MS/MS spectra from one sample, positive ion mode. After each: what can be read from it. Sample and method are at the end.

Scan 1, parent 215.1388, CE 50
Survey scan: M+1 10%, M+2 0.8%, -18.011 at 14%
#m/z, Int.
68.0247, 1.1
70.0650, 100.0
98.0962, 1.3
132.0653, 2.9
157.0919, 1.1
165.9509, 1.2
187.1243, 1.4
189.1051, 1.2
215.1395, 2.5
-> Ion C10H19N2O3+, likely [M+H]+ of C10H18N2O3; structure open. Retention time: 563 s.
Peak formulas, by exact mass: 70.0650 C4H8N+ (C6H11NO3 lost) | 215.1395 C10H19N2O3+ (precursor)
Chance of each structure for C10H18N2O3 [M+H]+: H-Pro-Val-OH, CC(C)C(NC(=O)C1CCCN1)C(=O)O 0.23 | Valylproline, CC(C)C(N)C(=O)N1CCCC1C(=O)O 0.03 | none of these 0.74

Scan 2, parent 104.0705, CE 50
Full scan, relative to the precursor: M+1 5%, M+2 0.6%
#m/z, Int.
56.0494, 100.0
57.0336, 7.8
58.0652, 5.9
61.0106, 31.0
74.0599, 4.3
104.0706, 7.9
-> Ion formula C4H10NO2+; adduct and structure open. Retention time: 545 s.
Peak formulas, by exact mass: 56.0494 C3H6N+ (CH4O2 lost) | 57.0336 C3H5O+ (CH5NO lost) | 58.0652 C3H8N+ (CH2O2 lost) | 74.0599 C3H8NO+ (CH2O lost) | 104.0706 C4H10NO2+ (precursor)

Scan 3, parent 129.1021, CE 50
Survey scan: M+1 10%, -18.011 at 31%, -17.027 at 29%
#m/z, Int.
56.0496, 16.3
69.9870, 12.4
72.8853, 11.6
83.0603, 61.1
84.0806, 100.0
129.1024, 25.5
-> Ion C6H13N2O+, likely [M+H]+ of C6H12N2O; structure open. Retention time: 548 s.
Peak formulas, by exact mass: 56.0496 C3H6N+ (C3H7NO lost) | 83.0603 C4H7N2+ (C2H6O lost) | 84.0806 C5H10N+ (CH3NO lost) | 129.1024 C6H13N2O+ (precursor)
Chance of each structure for C6H12N2O [M+H]+: NC1CCCCNC1=O 0.25 | none of these 0.75

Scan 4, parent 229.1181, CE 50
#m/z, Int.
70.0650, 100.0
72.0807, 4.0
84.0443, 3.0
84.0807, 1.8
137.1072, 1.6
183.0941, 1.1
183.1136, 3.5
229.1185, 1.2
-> Ion C10H17N2O4+, likely [M+H]+ of C10H16N2O4; structure open. Class: Carboxylic acids and derivatives. Retention time: 571 s.
Peak formulas, by exact mass: 70.0650 C4H8N+ (C6H9NO4 lost) | 229.1185 C10H17N2O4+ (precursor)

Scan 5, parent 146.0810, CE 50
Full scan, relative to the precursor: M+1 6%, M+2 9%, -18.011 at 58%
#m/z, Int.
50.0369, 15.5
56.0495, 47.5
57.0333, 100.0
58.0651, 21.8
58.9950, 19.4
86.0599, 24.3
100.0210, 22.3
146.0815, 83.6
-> Ion formula C6H12NO3+; adduct and structure open. Retention time: 582 s.
Peak formulas, by exact mass: 56.0495 C3H6N+ (C3H6O3 lost) | 57.0333 C3H5O+ (C3H7NO2 lost) | 58.0651 C3H8N+ (C3H4O3 lost) | 86.0599 C4H8NO+ (C2H4O2 lost) | 146.0815 C6H12NO3+ (precursor)

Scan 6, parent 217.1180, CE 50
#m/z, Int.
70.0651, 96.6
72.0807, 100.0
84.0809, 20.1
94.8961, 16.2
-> Ion formula C9H17N2O4+; adduct and structure open. Retention time: 553 s.
Peak formulas, by exact mass: 70.0651 C4H8N+ (C5H9NO4 lost) | 72.0807 C4H10N+ (C5H7NO4 lost) | 84.0809 C5H10N+ (C4H7NO4 lost)

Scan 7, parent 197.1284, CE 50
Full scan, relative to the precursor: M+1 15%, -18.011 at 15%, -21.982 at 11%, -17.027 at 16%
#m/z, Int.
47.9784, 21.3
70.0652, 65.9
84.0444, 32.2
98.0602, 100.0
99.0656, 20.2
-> Ion formula C10H17N2O2+; adduct and structure open. Possibly formed in the source. Retention time: 598 s.
Peak formulas, by exact mass: 70.0652 C4H8N+ (C6H9NO2 lost) | 84.0444 C4H6NO+ (C6H11NO lost) | 98.0602 C5H8NO+ (C5H9NO lost)

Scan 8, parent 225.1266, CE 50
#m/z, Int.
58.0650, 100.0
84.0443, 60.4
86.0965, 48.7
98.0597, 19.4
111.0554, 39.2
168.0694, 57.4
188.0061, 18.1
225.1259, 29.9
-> Ion formula C8H21N2O3S+; adduct and structure open. Retention time: 702 s.
Peak formulas, by exact mass: 58.0650 C3H8N+ (C5H13NO3S lost) | 84.0443 C4H6NO+ (C4H15NO2S lost) | 86.0965 C5H12N+ (C3H9NO3S lost) | 98.0597 C5H8NO+ (C3H13NO2S lost) | 111.0554 C5H7N2O+ (C3H14O2S lost) | 168.0694 C5H14NO3S+ (C3H7N lost) | 225.1259 C8H21N2O3S+ (precursor)
Chance of each structure for C8H21N2O3S [M]+: 3-aminopropyl-dimethyl-(3-sulfopropyl)azanium, C[N+](C)(CCCN)CCCS(=O)(=O)O 0.30 | none of these 0.70

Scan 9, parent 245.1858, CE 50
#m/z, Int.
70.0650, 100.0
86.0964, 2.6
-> Ion formula C12H25N2O3+; adduct and structure open. Retention time: 621 s.
Peak formulas, by exact mass: 70.0650 C4H8N+ (C8H17NO3 lost)

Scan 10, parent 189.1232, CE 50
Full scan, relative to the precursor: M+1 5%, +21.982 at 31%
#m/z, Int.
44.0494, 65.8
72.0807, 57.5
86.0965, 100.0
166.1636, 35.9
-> Ion formula C8H17N2O3+; adduct and structure open. Possibly formed in the source. Retention time: 657 s.
Peak formulas, by exact mass: 44.0494 C2H6N+ (C6H11NO3 lost) | 72.0807 C4H10N+ (C4H7NO3 lost) | 86.0965 C5H12N+ (C3H5NO3 lost)

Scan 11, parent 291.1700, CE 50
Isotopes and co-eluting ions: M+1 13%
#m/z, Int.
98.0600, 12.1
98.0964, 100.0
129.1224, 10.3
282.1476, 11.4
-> Ion C16H23N2O3+, likely [M+H]+ of C16H22N2O3; structure open. Retention time: 606 s.
Peak formulas, by exact mass: 98.0600 C5H8NO+ (C11H15NO2 lost) | 98.0964 C6H12N+ (C10H11NO3 lost)
Chance of each structure for C16H22N2O3 [M+H]+: ethyl piperidinoacetylaminobenzoate, CCOC(=O)c1ccc(NC(=O)CN2CCCCC2)cc1 0.38 | none of these 0.62

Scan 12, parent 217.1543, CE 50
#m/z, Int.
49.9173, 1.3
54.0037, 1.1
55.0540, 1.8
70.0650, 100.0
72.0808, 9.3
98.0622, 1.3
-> Ion formula C10H21N2O3+; adduct and structure open. Retention time: 549 s.
Peak formulas, by exact mass: 70.0650 C4H8N+ (C6H13NO3 lost) | 72.0808 C4H10N+ (C6H11NO3 lost)
Chance of each structure for C10H20N2O3 [M+H]+: Ornithine-C5:0, CCCCC(=O)NC(CCCN)C(=O)O 0.07 | Valylvaline, CC(C)C(N)C(=O)NC(C(=O)O)C(C)C 0.04 | none of these 0.89

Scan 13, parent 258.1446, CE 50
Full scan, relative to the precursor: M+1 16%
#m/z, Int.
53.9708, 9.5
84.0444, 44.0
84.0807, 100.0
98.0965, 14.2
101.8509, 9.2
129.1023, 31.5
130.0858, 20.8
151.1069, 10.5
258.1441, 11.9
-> Ion formula C11H20N3O4+; adduct and structure open. Retention time: 622 s.
Peak formulas, by exact mass: 84.0444 C4H6NO+ (C7H14N2O3 lost) | 84.0807 C5H10N+ (C6H10N2O4 lost) | 98.0965 C6H12N+ (C5H8N2O4 lost) | 129.1023 C6H13N2O+ (C5H7NO3 lost) | 130.0858 C6H12NO2+ (C5H8N2O2 lost) | 151.1069 C5H15N2O3+ (C6H5NO lost) | 258.1441 C11H20N3O4+ (precursor)

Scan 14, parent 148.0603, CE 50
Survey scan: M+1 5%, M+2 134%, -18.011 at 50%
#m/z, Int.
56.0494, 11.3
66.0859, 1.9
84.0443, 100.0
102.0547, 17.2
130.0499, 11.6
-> glutamic acid, NC(CCC(=O)O)C(=O)O; C5H9NO4, [M+H]+. No standard was run. Retention time: 655 s.
Peak formulas, by exact mass: 56.0494 C3H6N+ (C2H4O4 lost) | 84.0443 C4H6NO+ (CH2O2 + H2O lost) | 102.0547 C4H8NO2+ (CH2O2 lost) | 130.0499 C5H8NO3+ (H2O lost)
Chance of each structure for C5H9NO4 [M+H]+: glutamic acid, NC(CCC(=O)O)C(=O)O 0.93 | none of these 0.07

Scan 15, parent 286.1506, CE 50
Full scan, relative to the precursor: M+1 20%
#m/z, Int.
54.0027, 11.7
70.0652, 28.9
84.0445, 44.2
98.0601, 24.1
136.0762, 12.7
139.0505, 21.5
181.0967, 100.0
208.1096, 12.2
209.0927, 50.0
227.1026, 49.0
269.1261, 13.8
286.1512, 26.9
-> Ion C11H20N5O4+, likely [M+H]+ of C11H19N5O4; structure open. Retention time: 566 s.
Peak formulas, by exact mass: 70.0652 C4H8N+ | 84.0445 C4H6NO+ | 98.0601 C5H8NO+ (C6H12N4O3 lost) | 136.0762 C8H10NO+ (C3H10N4O3 lost) | 139.0505 C6H7N2O2+ (C5H13N3O2 lost) | 181.0967 C9H13N2O2+ (C2H7N3O2 lost) | 209.0927 C10H13N2O3+ (CH7N3O lost) | 227.1026 C10H15N2O4+ (CH5N3 lost) | 286.1512 C11H20N5O4+ (precursor)
Chance of each structure for C11H19N5O4 [M+H]+: cyclo(L-arginyl-glutamyl), N=C(N)NCCCC1NC(=O)C(CCC(=O)O)NC1=O 0.48 | none of these 0.52

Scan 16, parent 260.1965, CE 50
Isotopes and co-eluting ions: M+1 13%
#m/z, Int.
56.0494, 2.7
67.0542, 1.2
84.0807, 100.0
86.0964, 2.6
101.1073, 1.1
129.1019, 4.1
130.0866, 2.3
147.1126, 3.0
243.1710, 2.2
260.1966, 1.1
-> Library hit: H-Lys-Leu-OH; C12H25N3O3; [M+H]+; CC(C)CC(NC(=O)C(N)CCCCN)C(=O)O. Regioisomers cannot be ruled out by MS2. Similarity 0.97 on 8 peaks. Retention time: 658 s.
Peak formulas, by exact mass: 56.0494 C3H6N+ | 67.0542 C5H7+ (C7H19N3O3 lost) | 84.0807 C5H10N+ (C7H16N2O3 lost) | 86.0964 C5H12N+ (C7H14N2O3 lost) | 101.1073 C5H13N2+ (C7H13NO3 lost) | 129.1019 C6H13N2O+ (C6H13NO2 lost) | 130.0866 C6H12NO2+ (C6H14N2O lost) | 147.1126 C6H15N2O2+ (C6H11NO lost) | 243.1710 C12H23N2O3+ (NH3 lost) | 260.1966 C12H26N3O3+ (precursor)

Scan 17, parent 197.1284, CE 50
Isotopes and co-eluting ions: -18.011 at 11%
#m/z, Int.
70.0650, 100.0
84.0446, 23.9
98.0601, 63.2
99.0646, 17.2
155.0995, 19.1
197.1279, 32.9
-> Ion formula C10H17N2O2+; adduct and structure open. Possibly formed in the source. Retention time: 548 s.
Peak formulas, by exact mass: 70.0650 C4H8N+ (C6H9NO2 lost) | 84.0446 C4H6NO+ (C6H11NO lost) | 98.0601 C5H8NO+ (C5H9NO lost) | 197.1279 C10H17N2O2+ (precursor)

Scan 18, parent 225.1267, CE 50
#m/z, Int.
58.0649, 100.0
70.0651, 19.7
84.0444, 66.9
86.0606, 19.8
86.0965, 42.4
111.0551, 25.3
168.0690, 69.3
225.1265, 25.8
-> Ion formula C8H21N2O3S+; adduct and structure open. Retention time: 657 s.
Peak formulas, by exact mass: 58.0649 C3H8N+ (C5H13NO3S lost) | 70.0651 C4H8N+ (C4H13NO3S lost) | 84.0444 C4H6NO+ (C4H15NO2S lost) | 86.0606 C4H8NO+ (C4H13NO2S lost) | 86.0965 C5H12N+ (C3H9NO3S lost) | 111.0551 C5H7N2O+ (C3H14O2S lost) | 168.0690 C5H14NO3S+ (C3H7N lost) | 225.1265 C8H21N2O3S+ (precursor)
Chance of each structure for C8H21N2O3S [M]+: 3-aminopropyl-dimethyl-(3-sulfopropyl)azanium, C[N+](C)(CCCN)CCCS(=O)(=O)O 0.30 | none of these 0.70

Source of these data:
Source: Escherichia coli
Instrument: Thermo Orbitrap Exploris 240
Material: culture supernatant
Dose: 4x MIC
Strain: clinical isolate
Time: 4 h
Data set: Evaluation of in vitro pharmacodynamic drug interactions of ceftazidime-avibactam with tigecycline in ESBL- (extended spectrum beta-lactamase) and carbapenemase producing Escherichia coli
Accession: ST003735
